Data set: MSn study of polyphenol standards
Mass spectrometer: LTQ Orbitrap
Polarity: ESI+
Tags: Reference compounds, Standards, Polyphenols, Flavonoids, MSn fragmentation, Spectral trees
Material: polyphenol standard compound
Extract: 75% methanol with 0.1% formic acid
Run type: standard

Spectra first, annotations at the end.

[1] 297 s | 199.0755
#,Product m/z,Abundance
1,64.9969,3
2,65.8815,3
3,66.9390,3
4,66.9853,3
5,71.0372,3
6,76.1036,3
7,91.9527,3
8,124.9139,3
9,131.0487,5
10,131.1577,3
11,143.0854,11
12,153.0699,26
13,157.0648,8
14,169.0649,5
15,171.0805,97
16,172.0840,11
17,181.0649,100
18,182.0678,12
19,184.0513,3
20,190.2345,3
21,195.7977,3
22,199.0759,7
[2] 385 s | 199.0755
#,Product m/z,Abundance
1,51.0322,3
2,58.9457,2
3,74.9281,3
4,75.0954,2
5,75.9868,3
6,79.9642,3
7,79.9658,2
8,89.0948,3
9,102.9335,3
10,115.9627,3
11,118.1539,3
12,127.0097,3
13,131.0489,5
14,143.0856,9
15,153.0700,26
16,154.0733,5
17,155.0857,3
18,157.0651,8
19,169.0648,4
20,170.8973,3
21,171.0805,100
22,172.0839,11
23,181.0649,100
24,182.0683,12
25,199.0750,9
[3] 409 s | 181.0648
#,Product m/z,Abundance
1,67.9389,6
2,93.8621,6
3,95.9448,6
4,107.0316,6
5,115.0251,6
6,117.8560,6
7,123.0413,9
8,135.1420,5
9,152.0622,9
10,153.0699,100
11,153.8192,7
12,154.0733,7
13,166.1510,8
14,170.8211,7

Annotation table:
1 (199.0755): Likely formula C13H10O2 ([M+H]+, ion C13H11O2+).
Assigned peaks: 131.0487: C9H7O+ loss of C4H4O | 143.0854: C11H11+ loss of C2O2 | 153.0699: C12H9+ loss of CH2O2 | 157.0648: C11H9O+ loss of C2H2O | 169.0649: C12H9O+ loss of CH2O | 171.0805: C12H11O+ loss of CO | 181.0649: C13H9O+ loss of H2O | 199.0759: C13H11O2+ precursor
2 (199.0755): Likely formula C13H10O2 ([M+H]+, ion C13H11O2+). Confidence 0.90.
Assigned peaks: 131.0489: C9H7O+ loss of C4H4O | 143.0856: C11H11+ loss of C2O2 | 153.0700: C12H9+ loss of CH2O2 | 157.0651: C11H9O+ loss of C2H2O | 171.0805: C12H11O+ loss of CO | 181.0649: C13H9O+ loss of H2O | 199.0750: C13H11O2+ precursor
3 (181.0648): Likely formula C13H8O ([M+H]+, ion C13H9O+).
Assigned peaks: 153.0699: C12H9+ loss of CO
Candidates for C13H8O [M+H]+, with the chance of each: Fluorenone, O=C1c2ccccc2-c2ccccc21: 0.41 | something else: 0.59
